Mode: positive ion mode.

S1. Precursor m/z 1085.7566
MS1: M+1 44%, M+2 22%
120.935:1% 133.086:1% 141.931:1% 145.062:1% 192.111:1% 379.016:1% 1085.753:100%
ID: Unknown. Retention time: 4.9 min. Energy setting: 35.

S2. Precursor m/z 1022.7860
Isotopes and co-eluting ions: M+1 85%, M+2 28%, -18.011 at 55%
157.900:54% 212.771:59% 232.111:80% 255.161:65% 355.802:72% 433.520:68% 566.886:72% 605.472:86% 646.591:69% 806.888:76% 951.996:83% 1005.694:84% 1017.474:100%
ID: No annotation. Retention time: 4.9 min. Energy setting: 35.

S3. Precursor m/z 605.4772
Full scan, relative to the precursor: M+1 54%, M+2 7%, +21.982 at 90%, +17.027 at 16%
81.034:4% [C5H5O+] 81.070:11% [C6H9+] 88.988:4% 91.054:4% [C7H7+] 93.070:5% [C7H9+] 95.049:6% [C6H7O+] 95.085:6% [C7H11+] 105.070:5% [C8H9+] 107.085:6% [C8H11+] 109.101:8% [C8H13+] 121.101:6% [C9H13+] 133.102:4% 151.112:15% [C10H15O+] 156.021:5% 161.132:6% [C12H17+] 175.148:5% [C13H19+] 177.128:6% [C12H17O+] 241.195:4% [C18H25+] 277.216:60% [C18H29O2+] 311.258:33% [C19H35O3+] 313.275:5% [C19H37O3+] 329.827:4% 351.254:20% [C21H35O4+] 433.950:4% 574.457:4% 587.467:86% [C37H63O5+ (H2O lost)] 588.168:4% 605.476:100% [precursor]
ID: Composition C37H65O6+; not identified further. Class: Glycerolipids. Confidence 0.97. Retention time: 4.9 min. Energy setting: 35.

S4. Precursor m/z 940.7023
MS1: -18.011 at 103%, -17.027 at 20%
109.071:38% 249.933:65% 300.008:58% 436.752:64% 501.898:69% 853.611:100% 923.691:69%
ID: Unassigned. Retention time: 4.9 min. Energy setting: 35.

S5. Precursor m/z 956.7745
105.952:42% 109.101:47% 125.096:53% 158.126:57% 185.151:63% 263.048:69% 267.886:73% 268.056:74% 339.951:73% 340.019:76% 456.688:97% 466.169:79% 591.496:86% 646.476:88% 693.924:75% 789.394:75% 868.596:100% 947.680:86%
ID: Not annotated. Retention time: 4.9 min. Energy setting: 35.

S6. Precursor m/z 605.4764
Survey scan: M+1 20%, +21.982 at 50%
83.086:3% [C6H11+] 89.059:3% 93.070:3% [C7H9+] 109.101:4% [C8H13+] 151.112:3% [C10H15O+] 161.132:2% [C12H17+] 174.909:2% 178.914:2% 214.041:2% 239.796:2% 277.216:20% [C18H29O2+] 293.210:3% [C18H29O3+] 311.258:9% [C19H35O3+] 313.274:3% [C19H37O3+] 334.900:2% 351.253:5% [C21H35O4+] 429.986:2% 569.632:2% 587.467:27% [C37H63O5+ (H2O lost)] 605.475:100% [precursor]
ID: Composition C37H65O6+; not identified further. Confidence 0.97. Retention time: 5.0 min. Energy setting: 35.

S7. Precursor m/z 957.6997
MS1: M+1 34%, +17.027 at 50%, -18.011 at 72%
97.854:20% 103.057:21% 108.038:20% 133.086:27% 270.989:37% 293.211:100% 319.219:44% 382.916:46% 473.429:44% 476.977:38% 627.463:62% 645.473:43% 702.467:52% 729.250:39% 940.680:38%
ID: Unknown. Retention time: 5.1 min. Energy setting: 35.

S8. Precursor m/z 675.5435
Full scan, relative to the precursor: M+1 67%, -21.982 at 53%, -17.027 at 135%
86.096:10% [C5H12N+] 125.000:7% [C2H6O4P+] 184.073:100% [C5H15NO4P+]
ID: sphingomyelin; SM 32:1;O2; C37H75N2O6P; [M+H]+. Sum composition; the individual chains are not resolved. Retention time: 5.2 min. Energy setting: 35.

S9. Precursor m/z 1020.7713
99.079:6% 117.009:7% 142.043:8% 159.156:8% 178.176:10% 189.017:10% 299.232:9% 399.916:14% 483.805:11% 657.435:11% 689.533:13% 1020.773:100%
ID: Not annotated. Retention time: 5.2 min. Energy setting: 35.

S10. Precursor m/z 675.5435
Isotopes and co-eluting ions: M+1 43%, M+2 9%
86.096:9% [C5H12N+] 125.000:6% [C2H6O4P+] 184.073:100% [C5H15NO4P+]
ID: Ion C37H76N2O6P+, likely [M+H]+ of C37H75N2O6P; structure open. Confidence 0.96. Retention time: 5.2 min. Energy setting: 35.

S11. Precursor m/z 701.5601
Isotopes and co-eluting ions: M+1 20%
86.097:8% [C5H12N+] 125.001:6% [C2H6O4P+] 184.075:100% [C12H10NO+] 701.563:3% [precursor]
ID: Lipid SM 34:2;O2 (C39H77N2O6P, [M+H]+); chains and positions are not fixed. Confidence 0.97. Retention time: 5.3 min. Energy setting: 35.

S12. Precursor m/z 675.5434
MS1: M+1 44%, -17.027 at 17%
86.096:6% [C5H12N+] 125.000:4% [C2H6O4P+] 184.073:100% [C5H15NO4P+] 675.541:3% [precursor]
ID: Ion C37H76N2O6P+, likely [M+H]+ of C37H75N2O6P; structure open. Confidence 0.96. Retention time: 5.3 min. Energy setting: 35.

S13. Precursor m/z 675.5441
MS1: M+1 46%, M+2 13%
86.096:9% [C5H12N+] 125.000:7% [C2H6O4P+] 184.073:100% [C5H15NO4P+]
ID: [M+H]+ of SM 32:1;O2, C37H75N2O6P (rule-based lipid annotation). Retention time: 5.4 min. Energy setting: 35.

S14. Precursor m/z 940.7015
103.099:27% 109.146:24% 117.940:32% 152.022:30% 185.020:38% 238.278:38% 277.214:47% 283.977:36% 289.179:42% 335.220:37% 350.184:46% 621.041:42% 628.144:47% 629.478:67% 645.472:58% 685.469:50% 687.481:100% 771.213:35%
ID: Unassigned. Retention time: 5.4 min. Energy setting: 35.

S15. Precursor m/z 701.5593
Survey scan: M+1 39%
86.097:9% [C5H12N+] 125.001:5% 184.075:100% [C12H10NO+]
ID: Lipid SM 34:2;O2 (C39H77N2O6P, [M+H]+); chains and positions are not fixed. Confidence 0.97. Retention time: 5.4 min. Energy setting: 35.

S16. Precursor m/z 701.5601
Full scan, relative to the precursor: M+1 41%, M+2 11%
86.097:8% [C5H12N+] 125.001:6% 184.075:100% [C12H10NO+]
ID: Lipid SM 34:2;O2 (C39H77N2O6P, [M+H]+); chains and positions are not fixed. Confidence 0.97. Retention time: 5.5 min. Energy setting: 35.

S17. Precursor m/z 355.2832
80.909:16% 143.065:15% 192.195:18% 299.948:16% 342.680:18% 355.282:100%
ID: No annotation. Retention time: 5.5 min. Energy setting: 35.

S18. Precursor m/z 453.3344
71.085:28% [C5H11+] 89.060:100% 95.085:31% [C7H11+] 103.039:28% [C4H7O3+] 113.003:19% 133.086:62% 134.089:25% 155.070:20% [C8H11O3+] 185.827:19% 187.036:95% [C9H8NaO3+] 239.149:63% 240.152:58% 436.094:19% 453.334:54% [precursor]
ID: Composition C28H46NaO3+; not identified further. Another ion of the same compound would help confirm this. Confidence 0.95. Retention time: 5.5 min. Energy setting: 35.

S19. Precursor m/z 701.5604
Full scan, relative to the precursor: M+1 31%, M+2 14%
86.097:9% [C5H12N+] 125.001:7% 184.075:100% [C12H10NO+] 701.564:3% [precursor]
ID: Lipid SM 34:2;O2 (C39H77N2O6P, [M+H]+); chains and positions are not fixed. Confidence 0.97. Retention time: 5.5 min. Energy setting: 35.

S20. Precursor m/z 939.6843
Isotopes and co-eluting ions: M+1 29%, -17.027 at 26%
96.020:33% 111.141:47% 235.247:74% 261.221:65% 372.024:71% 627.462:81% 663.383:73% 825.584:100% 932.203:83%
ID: Not annotated. Retention time: 5.5 min. Energy setting: 35.

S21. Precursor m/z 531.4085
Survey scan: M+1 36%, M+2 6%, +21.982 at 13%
71.085:14% [C5H11+] 73.028:17% [C3H5O2+] 77.005:5% [C2H5OS+] 83.085:3% 85.101:11% [C6H13+] 97.101:7% [C7H13+] 105.000:100% [C3H5O2S+] 111.117:5% [C8H15+] 123.011:7% [C3H7O3S+] 273.188:6% [C15H29O2S+] 291.199:5% [C15H31O3S+] 345.210:19% [C18H33O4S+ (C12H26O lost)] 531.405:8% [precursor]
ID: Composition C30H59O5S+; not identified further. Confidence 1.00. Retention time: 5.6 min. Energy setting: 35.

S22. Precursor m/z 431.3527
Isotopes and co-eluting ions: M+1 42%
69.070:5% [C5H9+] 71.085:10% [C5H11+] 83.085:4% [C6H11+] 85.101:6% [C6H13+] 95.086:5% [C7H11+] 106.880:4% 109.101:6% [C8H13+] 137.060:8% [C8H9O2+] 151.075:29% [C9H11O2+] 161.096:4% [C11H13O+] 165.055:9% [C9H9O3+] 165.091:9% [C10H13O2+] 167.070:100% [C9H11O3+] 175.075:8% [C11H11O2+] 177.090:6% [C11H13O2+] 179.070:9% [C10H11O3+] 179.107:5% [C11H15O2+] 189.090:9% [C12H13O2+] 193.086:13% [C11H13O3+] 203.107:8% [C13H15O2+] 207.101:15% [C12H15O3+] 217.122:7% [C14H17O2+] 221.117:10% [C13H17O3+] 226.952:4% 235.132:5% [C14H19O3+ (C14H28 lost)] 294.878:5% 413.343:8% [C28H45O2+ (H2O lost)] 431.352:67% [precursor]
ID: Composition C28H47O3+; not identified further. Confidence 0.99. Retention time: 5.6 min. Energy setting: 35.

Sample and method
Species: Homo sapiens
MS platform: Obitrap ID-X Tribrid
Sample: material: tibial bone; decomposition stage: Fresh; clinical group: deceased body donor; method: reversed-phase C18, positive ESI, lipidomics; time: 2-10 days (fresh, pre-placement)
Project: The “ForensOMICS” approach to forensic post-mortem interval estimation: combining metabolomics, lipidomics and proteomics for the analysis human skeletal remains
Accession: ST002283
